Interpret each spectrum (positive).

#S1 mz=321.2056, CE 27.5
53.0394:6[C4H5+] 55.0551:7[C4H7+] 62.0608:10 67.0550:16[C5H7+] 69.0707:5[C5H9+] 79.0549:18[C6H7+] 81.0342:15[C5H5O+] 81.0706:38[C6H9+] 83.0860:7[C6H11+] 91.0547:8[C7H7+] 93.0704:30[C7H9+] 95.0860:49[C7H11+] 97.0653:6[C6H9O+] 99.0445:100[C5H7O2+] 105.0703:14[C8H9+] 107.0859:35[C8H11+] 109.1015:22[C8H13+] 117.0700:5[C9H9+] 119.0856:11[C9H11+] 121.1013:25[C9H13+] 123.1170:5[C9H15+ loss of C10H14O4] 131.0859:12[C10H11+ loss of C9H18O4] 133.1006:11[C10H13+ loss of C9H16O4] 135.1170:7[C10H15+ loss of C9H14O4] 145.1011:15[C11H13+ loss of C8H16O4] 159.1172:8[C12H15+ loss of C7H14O4] 163.1481:6[C12H19+ loss of C7H10O4] 187.1479:33[C14H19+ loss of C5H10O4] 205.1586:26[C14H21O+ loss of C5H8O3] 223.1690:21[C14H23O2+ loss of C5H6O2] 273.2216:8 292.0973:15 293.1005:5 303.2321:6 304.0956:5 321.2049:7[C19H29O4+ precursor]
Annotation: Composition C19H29O4+; not identified further.

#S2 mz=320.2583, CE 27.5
62.0609:95[C2H8NO+] 67.0550:4[C5H7+] 69.0706:4[C5H9+] 79.0550:3 81.0705:4[C6H9+] 91.0548:8[C7H7+] 93.0704:12[C7H9+] 95.0858:15[C7H11+] 105.0703:17[C8H9+] 107.0857:8[C8H11+] 109.1015:3 119.0857:8[C9H11+] 121.1018:3 131.0857:3 133.1012:19[C10H13+ loss of C10H21NO2] 135.1170:11[C10H15+ loss of C10H19NO2] 140.0699:3 145.1012:7[C11H13+ loss of C9H21NO2] 147.1171:9[C11H15+ loss of C9H19NO2] 149.1326:8[C11H17+ loss of C9H17NO2] 157.1017:2 159.1162:6[C12H15+ loss of C8H19NO2] 161.1323:8[C12H17+ loss of C8H17NO2] 163.1478:3 165.1274:10[C11H17O+ loss of C9H17NO] 173.1320:7[C13H17+ loss of C7H17NO2] 175.1483:7[C13H19+ loss of C7H15NO2] 199.1477:3 241.1950:7[C18H25+ loss of C2H9NO2] 259.2058:4[C18H27O+ loss of C2H7NO] 290.0826:3 292.0965:44 302.2496:6 303.2312:11[C20H31O2+ loss of NH3] 318.0757:15 320.2585:100[C20H34NO2+ precursor]
Annotation: NAE 18:4, C20H33NO2, [M+H]+; N-acylethanolamine by its class-specific fragments. The chain is known only by its carbons and double bonds.

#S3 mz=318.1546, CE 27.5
57.0344:4 58.0660:24 61.0294:8[C2H5O2+] 69.0342:12[C4H5O+] 70.0658:5 71.0499:2 72.0816:20 73.0293:3 74.0608:13 81.0343:4 85.0291:100[C4H5O2+] 91.0396:5[C3H7O3+] 97.0289:21[C5H5O2+] 99.0445:11[C5H7O2+] 109.0288:11[C6H5O2+] 121.0285:9[C7H5O2+ loss of C7H19NO5] 121.0651:100[C8H9O+ loss of C6H15NO6] 127.0393:23[C6H7O3+ loss of C8H17NO4] 128.1076:3 130.8861:2 138.0912:3 139.0394:23[C7H7O3+ loss of C7H17NO4] 145.0497:31[C6H9O4+ loss of C8H15NO3] 163.0600:13[C6H11O5+ loss of C8H13NO2] 173.1285:5 187.0752:14[C12H11O2+ loss of C2H13NO5] 201.1235:12 205.0860:13[C12H13O3+ loss of C2H11NO4] 229.0861:5[C14H13O3+ loss of H11NO4] 247.0963:4 256.0956:3 265.1083:4 274.1091:4
Annotation: Composition C14H24NO7+; not identified further. Class: Organooxygen compounds.

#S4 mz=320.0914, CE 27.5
262.0867:1[C17H12NO2+ loss of C2H2O2] 277.0724:1 290.0809:2[C18H12NO3+ loss of CH2O] 292.0964:11[C18H14NO3+ loss of CO] 318.0771:2 320.0918:100[C19H14NO4+ precursor]
Annotation: [M]+ of Coptisine (C19H14NO4); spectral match. O1COc2c1ccc1cc3[n+](cc21)CCc1cc2c(cc1-3)OCO2. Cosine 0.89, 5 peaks.

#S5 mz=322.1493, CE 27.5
62.0608:11[C2H8NO+] 71.0499:6[C4H7O+] 72.0816:20[C4H10N+] 74.0608:17[C3H8NO+] 81.0342:16[C5H5O+] 85.0292:15[C4H5O2+] 86.0606:36[C4H8NO+] 86.0968:9[C5H12N+] 97.0287:22[C5H5O2+] 98.0605:6[C5H8NO+] 99.0446:73[C5H7O2+] 100.0762:7[C5H10NO+] 104.0711:11[C4H10NO2+] 122.0601:21[C7H8NO+] 124.0758:15[C7H10NO+ loss of C6H14O7] 125.0475:12[C6H7NO2+•] 126.0553:17[C6H8NO2+ loss of C7H16O6] 128.0706:31[C6H10NO2+ loss of C7H14O6] 140.0704:10[C7H10NO2+ loss of C6H14O6] 142.0866:15[C7H12NO2+ loss of C6H12O6] 145.0283:15[C9H5O2+ loss of C4H19NO6] 152.0707:100[C8H10NO2+ loss of C5H14O6] 158.0814:11[C7H12NO3+ loss of C6H12O5] 170.0811:69[C8H12NO3+ loss of C5H12O5] 177.0544:38[C10H9O3+ loss of C3H15NO5] 188.0916:25[C8H14NO4+ loss of C5H10O4] 206.1023:15[C8H16NO5+ loss of C5H8O3] 234.1127:12 240.1231:12[C12H18NO4+ loss of CH6O4] 258.1330:45[C12H20NO5+ loss of CH2O2 + H2O] 262.1076:11 276.1443:15[C12H22NO6+ loss of CH2O2] 286.1276:46[C13H20NO6+ loss of 2 H2O] 304.1393:97[C13H22NO7+ loss of H2O] 307.0847:6 322.1492:69[C13H24NO8+ precursor]
Annotation: Ion C13H24NO8+, likely [M+H]+ of C13H23NO8; structure open.

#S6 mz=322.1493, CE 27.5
53.0395:4[C4H5+] 62.0609:10[C2H8NO+] 69.0344:3 72.0451:8[C3H6NO+] 74.0609:17[C3H8NO+] 81.0341:15[C5H5O+] 85.0290:12[C4H5O2+] 86.0607:26[C4H8NO+] 86.0968:3 97.0288:16[C5H5O2+] 98.0607:3 99.0446:66[C5H7O2+] 100.0397:4 100.0766:3 103.0393:3 104.0712:4[C4H10NO2+] 109.0288:5[C6H5O2+] 110.0603:3 122.0605:17[C7H8NO+] 124.0755:15[C7H10NO+ loss of C6H14O7] 125.0473:9 126.0551:10[C6H8NO2+ loss of C7H16O6] 128.0707:31[C6H10NO2+ loss of C7H14O6] 140.0704:3 142.0863:9[C7H12NO2+ loss of C6H12O6] 152.0706:100[C8H10NO2+ loss of C5H14O6] 158.0815:5[C7H12NO3+ loss of C6H12O5] 170.0812:52[C8H12NO3+ loss of C5H12O5] 188.0911:18[C8H14NO4+ loss of C5H10O4] 206.1026:5[C8H16NO5+ loss of C5H8O3] 258.1335:10[C12H20NO5+ loss of CH2O2 + H2O] 276.1445:4[C12H22NO6+ loss of CH2O2] 286.1287:34[C13H20NO6+ loss of 2 H2O] 304.1394:71[C13H22NO7+ loss of H2O] 307.0842:9 322.1492:54[C13H24NO8+ precursor]
Annotation: Ion C13H24NO8+, likely [M+H]+ of C13H23NO8; structure open.

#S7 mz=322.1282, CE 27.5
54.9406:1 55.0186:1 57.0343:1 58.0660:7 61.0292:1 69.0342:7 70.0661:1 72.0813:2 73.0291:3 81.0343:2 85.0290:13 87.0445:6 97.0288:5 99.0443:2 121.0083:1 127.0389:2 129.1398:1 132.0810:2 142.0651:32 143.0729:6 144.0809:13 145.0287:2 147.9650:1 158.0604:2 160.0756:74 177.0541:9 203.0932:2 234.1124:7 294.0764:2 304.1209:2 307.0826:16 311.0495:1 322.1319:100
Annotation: Unassigned.

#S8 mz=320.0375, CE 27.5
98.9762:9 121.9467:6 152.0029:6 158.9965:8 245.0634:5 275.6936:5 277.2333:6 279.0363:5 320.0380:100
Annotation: Not annotated.

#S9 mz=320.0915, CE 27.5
262.0857:1[C17H12NO2+ loss of C2H2O2] 277.0740:1[C17H11NO3+•] 290.0814:1[C18H12NO3+ loss of CH2O] 292.0965:10[C18H14NO3+ loss of CO] 318.0761:2 320.0916:100[C19H14NO4+ precursor]
Annotation: Level 2: Coptisine | C19H14NO4 | [M]+ | c1c2c(cc3c1OCO3)-c1cc3ccc4c(c3c[n+]1CC2)OCO4. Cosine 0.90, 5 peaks.

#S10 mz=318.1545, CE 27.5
69.0343:2 81.0341:1 85.0291:8[C4H5O2+] 87.0448:1 96.0812:1 97.0289:3 110.0605:3 110.0967:2 121.0650:2 126.0915:6[C7H12NO+ loss of C7H12O6] 127.0394:1 138.0915:17[C8H12NO+ loss of C6H12O6] 139.0753:1 156.1020:100[C8H14NO2+ loss of C6H10O5] 168.1019:2 318.1550:9[C14H24NO7+ precursor]
Annotation: Composition C14H24NO7+; not identified further.

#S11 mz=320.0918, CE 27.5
262.0855:1[C17H12NO2+ loss of C2H2O2] 264.1033:1 290.0806:2[C18H12NO3+ loss of CH2O] 292.0652:1 292.0968:11[C18H14NO3+ loss of CO] 305.0659:1 318.0761:3 320.0917:100[C19H14NO4+ precursor]
Annotation: Tentative: Coptisine (C19H14NO4, [M]+), c1c2c(cc3c1OCO3)-c1cc3ccc4c(c3c[n+]1CC2)OCO4, or a close isomer. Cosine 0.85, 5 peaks.

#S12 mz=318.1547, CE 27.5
55.0550:2 99.0447:1 100.0764:2 117.0548:5[C5H9O3+] 142.0864:100[C7H12NO2+ loss of C7H12O5] 184.0974:2 202.1075:16[C9H16NO4+ loss of C5H8O3] 258.1345:4 300.1445:2 318.1553:40[C14H24NO7+ precursor]
Annotation: Composition C14H24NO7+; not identified further.

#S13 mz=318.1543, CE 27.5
61.0292:6[C2H5O2+] 69.0344:16[C4H5O+] 73.0290:6[C3H5O2+] 85.0291:100[C4H5O2+] 86.0970:23 87.0446:8[C4H7O2+] 88.0399:5 91.0394:5[C3H7O3+] 97.0289:32[C5H5O2+] 109.0291:4[C6H5O2+] 121.0652:73[C8H9O+ loss of C6H15NO6] 127.0393:18[C6H7O3+ loss of C8H17NO4] 132.1020:5 137.0597:8[C8H9O2+ loss of C6H15NO5] 138.0632:9 145.0497:31[C6H9O4+ loss of C8H15NO3] 156.1028:7[C8H14NO2+ loss of C6H10O5] 163.0609:8[C6H11O5+ loss of C8H13NO2] 174.0758:5[C7H12NO4+ loss of C7H12O3] 180.0869:26[C6H14NO5+ loss of C8H10O2] 187.0748:8[C12H11O2+ loss of C2H13NO5] 201.1236:7 205.0855:5[C12H13O3+ loss of C2H11NO4] 257.0666:4 258.0756:18 259.0852:6 259.1192:17 265.1066:5[C14H17O5+ loss of 2 H2O + NH3] 272.0926:41 272.1181:8 274.0825:5 274.1086:9 276.1461:6 300.0867:60 300.1175:6 302.1246:6[C13H20NO7+ loss of CH4]
Annotation: Composition C14H24NO7+; not identified further.

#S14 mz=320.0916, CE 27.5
262.0858:1[C17H12NO2+ loss of C2H2O2] 277.0719:1 290.0803:2[C18H12NO3+ loss of CH2O] 292.0966:11[C18H14NO3+ loss of CO] 318.0764:2 320.0917:100[C19H14NO4+ precursor]
Annotation: [M]+ of Coptisine (C19H14NO4); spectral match. c1c2c(cc3c1OCO3)-c1cc3ccc4c(c3c[n+]1CC2)OCO4. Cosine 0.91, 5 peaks.

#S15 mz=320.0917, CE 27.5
262.0885:1 277.0732:2[C17H11NO3+•] 290.0803:2[C18H12NO3+ loss of CH2O] 292.0969:10[C18H14NO3+ loss of CO] 305.0692:2 318.0757:2 320.0918:100[C19H14NO4+ precursor]
Annotation: Putatively Coptisine (C19H14NO4, [M]+): c1c2c(cc3c1OCO3)-c1cc3ccc4c(c3c[n+]1CC2)OCO4. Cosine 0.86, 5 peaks.

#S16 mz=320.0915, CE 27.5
262.0877:1 264.1024:1[C17H14NO2+ loss of C2O2] 277.0732:1 290.0807:2[C18H12NO3+ loss of CH2O] 292.0965:9[C18H14NO3+ loss of CO] 318.0759:6 320.0917:100[C19H14NO4+ precursor]
Annotation: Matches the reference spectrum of Coptisine. Formula C19H14NO4, ion [M]+, structure c1c2c(cc3c1OCO3)-c1cc3ccc4c(c3c[n+]1CC2)OCO4. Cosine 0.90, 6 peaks.

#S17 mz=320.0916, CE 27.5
264.1011:1[C17H14NO2+ loss of C2O2] 277.0738:1 290.0814:1[C18H12NO3+ loss of CH2O] 292.0969:10[C18H14NO3+ loss of CO] 318.0771:2 320.0919:100[C19H14NO4+ precursor]
Annotation: Putatively Coptisine (C19H14NO4, [M]+): c1c2c(cc3c1OCO3)-c1cc3ccc4c(c3c[n+]1CC2)OCO4. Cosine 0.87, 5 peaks.

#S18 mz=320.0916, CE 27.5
262.0867:1[C17H12NO2+ loss of C2H2O2] 277.0723:2 290.0807:2[C18H12NO3+ loss of CH2O] 292.0964:11[C18H14NO3+ loss of CO] 318.0753:2 320.0916:100[C19H14NO4+ precursor]
Annotation: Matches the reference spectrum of Coptisine. Formula C19H14NO4, ion [M]+, structure c1c2c(cc3c1OCO3)-c1cc3ccc4c(c3c[n+]1CC2)OCO4. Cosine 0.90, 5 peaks.

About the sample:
Organism listed for the study: Coptis chinensis
Mass spectrometer: Q Exactive
Title: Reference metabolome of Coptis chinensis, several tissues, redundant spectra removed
